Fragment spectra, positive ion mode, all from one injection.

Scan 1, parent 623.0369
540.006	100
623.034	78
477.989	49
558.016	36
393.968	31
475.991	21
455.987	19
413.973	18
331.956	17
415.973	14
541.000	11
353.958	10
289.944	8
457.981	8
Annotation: Not annotated. Retention time: 7.1 min.

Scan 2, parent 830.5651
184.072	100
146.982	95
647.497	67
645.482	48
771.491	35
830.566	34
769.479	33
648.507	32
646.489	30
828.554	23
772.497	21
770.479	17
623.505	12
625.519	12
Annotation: Composition C46H82NNaO8P+; not identified further. Class: Glycerophospholipids. (p = 0.94). Retention time: 7.5 min.

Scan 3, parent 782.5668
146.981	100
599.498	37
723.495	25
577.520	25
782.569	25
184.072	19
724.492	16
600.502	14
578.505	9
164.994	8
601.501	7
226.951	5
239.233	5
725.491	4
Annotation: Fragment formulas: 723.495 C39H73NaO8P+, 146.981 C2H5NaO4P+. Ion C42H82NNaO8P+, likely [M+Na]+ of C42H82NO8P; structure open. Class: Glycerophospholipids. (p = 0.93). Retention time: 11.3 min.

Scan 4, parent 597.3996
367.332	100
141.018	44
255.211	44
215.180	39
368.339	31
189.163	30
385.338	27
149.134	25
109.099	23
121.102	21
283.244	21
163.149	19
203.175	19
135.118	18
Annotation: Fragments: 367.332 C27H43+, 255.211 C19H27+, 141.018 C6H5O4+. Ion C33H57O9+, likely [M+H]+ of C33H56O9; structure open. Class: Steroids and steroid derivatives. (p = 0.94). Retention time: 6.0 min.

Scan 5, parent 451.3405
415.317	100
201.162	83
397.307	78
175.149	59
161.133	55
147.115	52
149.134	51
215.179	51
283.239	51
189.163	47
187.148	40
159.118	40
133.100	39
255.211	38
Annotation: Assigned ions: 415.317 C27H43O3+, 397.307 C27H41O2+, 201.162 C15H21+. Level 2: C27H46O5 | [M+H]+ | CC(CCC(O)C(C)C(=O)O)C1CCC2C3C(O)CC4CC(O)CCC4(C)C3CCC12C No standard was run, so an isomer is possible. Retention time: 5.6 min.

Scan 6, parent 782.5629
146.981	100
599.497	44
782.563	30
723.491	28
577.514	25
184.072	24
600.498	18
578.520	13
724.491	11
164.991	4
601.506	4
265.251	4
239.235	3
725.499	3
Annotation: Peaks explained: 723.491 C39H73NaO8P+, 146.981 C2H5NaO4P+. Composition C42H82NNaO8P+; not identified further. Class: Glycerophospholipids. (p = 1.00). Retention time: 9.7 min.

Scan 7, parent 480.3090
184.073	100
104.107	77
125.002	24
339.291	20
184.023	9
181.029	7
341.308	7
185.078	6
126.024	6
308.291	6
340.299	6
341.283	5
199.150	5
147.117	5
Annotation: Assigned ions: 341.308 C21H41O3+, 339.291 C21H39O3+, 308.291 C20H38NO+, 104.107 C5H14NO+. Composition C23H47NO7P+; not identified further. Class: Glycerophospholipids. (p = 1.00). Retention time: 6.0 min.

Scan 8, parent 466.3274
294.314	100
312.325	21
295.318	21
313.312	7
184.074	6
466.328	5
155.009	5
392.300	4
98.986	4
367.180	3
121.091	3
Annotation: Peaks explained: 312.325 C20H42NO+, 294.314 C20H40N+. Ion C23H49NO6P+, likely [M+H]+ of C23H48NO6P; structure open. Class: Glycerophospholipids. (p = 0.96). Retention time: 6.6 min.
Ranked candidates for C23H48NO6P [M+H]+: CCCCCCCCC=CCCCCCCCCNCCOP(=O)(O)OCC(O)CO (in silico) 9%; other 91%

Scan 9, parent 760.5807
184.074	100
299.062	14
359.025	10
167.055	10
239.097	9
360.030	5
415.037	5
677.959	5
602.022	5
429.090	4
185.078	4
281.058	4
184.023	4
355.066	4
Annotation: Fragments are those of a phosphatidylcholine. Mass fits PC 34:1, C42H82NO8P, as [M+H]+. Only the total of carbons and double bonds is known. Retention time: 12.6 min.

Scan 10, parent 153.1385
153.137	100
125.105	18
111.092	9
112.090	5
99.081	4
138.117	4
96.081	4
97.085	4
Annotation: Fragments: 125.105 C7H13N2+, 111.092 C6H11N2+, 96.081 C6H10N+. Composition C9H17N2+; not identified further. Class: Azepanes. (p = 1.00). Retention time: 9.2 min.

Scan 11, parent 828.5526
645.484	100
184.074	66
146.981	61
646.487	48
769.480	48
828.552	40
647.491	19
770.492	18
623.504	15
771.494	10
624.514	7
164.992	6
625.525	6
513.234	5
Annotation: Composition C46H80NNaO8P+; not identified further. Class: Glycerophospholipids. (p = 0.98). Retention time: 6.9 min.

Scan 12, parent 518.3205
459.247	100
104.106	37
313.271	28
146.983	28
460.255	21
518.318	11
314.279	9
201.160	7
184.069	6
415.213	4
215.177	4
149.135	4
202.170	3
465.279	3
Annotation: Peaks explained: 459.247 C21H41NaO7P+, 313.271 C19H37O3+, 104.106 C5H14NO+. [M+Na]+ of LPC 16:0, C24H50NO7P. (p = 0.93). Retention time: 5.9 min.

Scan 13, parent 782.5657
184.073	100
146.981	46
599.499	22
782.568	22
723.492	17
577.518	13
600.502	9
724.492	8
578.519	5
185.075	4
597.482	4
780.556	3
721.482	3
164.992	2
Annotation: Fragments: 723.492 C39H73NaO8P+, 146.981 C2H5NaO4P+. Composition C42H82NNaO8P+; not identified further. Class: Glycerophospholipids. (p = 0.97). Retention time: 8.5 min.

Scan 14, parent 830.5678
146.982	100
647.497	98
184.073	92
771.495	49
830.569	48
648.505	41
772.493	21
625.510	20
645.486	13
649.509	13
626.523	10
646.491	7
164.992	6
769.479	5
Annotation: Assigned ions: 771.495 C43H73NaO8P+, 146.982 C2H5NaO4P+. Composition C46H82NNaO8P+; not identified further. Class: Glycerophospholipids. (p = 0.94). Retention time: 8.0 min.

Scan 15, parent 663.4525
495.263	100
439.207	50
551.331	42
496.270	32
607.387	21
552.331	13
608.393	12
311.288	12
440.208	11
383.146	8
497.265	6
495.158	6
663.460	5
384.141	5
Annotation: Fragment formulas: 495.263 C30H40O4P+, 439.207 C26H32O4P+. Putatively Tris(2,4-di-tert-butylphenyl)phosphate (C42H63O4P, [M+H]+): CC(C)(C)c1ccc(OP(=O)(Oc2ccc(C(C)(C)C)cc2C(C)(C)C)Oc2ccc(C(C)(C)C)cc2C(C)(C)C)c(C(C)(C)C)c1. Compound class: Organic phosphoric acids and derivatives. Retention time: 9.9 min.

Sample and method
Source given for the study: animalia
MS platform: maXis
Preparation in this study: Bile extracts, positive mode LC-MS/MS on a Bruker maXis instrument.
Method: positive mode LC-MS/MS, maXis
Material: bile
Title: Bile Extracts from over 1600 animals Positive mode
Keywords: Bile Acids, Animals, Bile Salts
MassIVE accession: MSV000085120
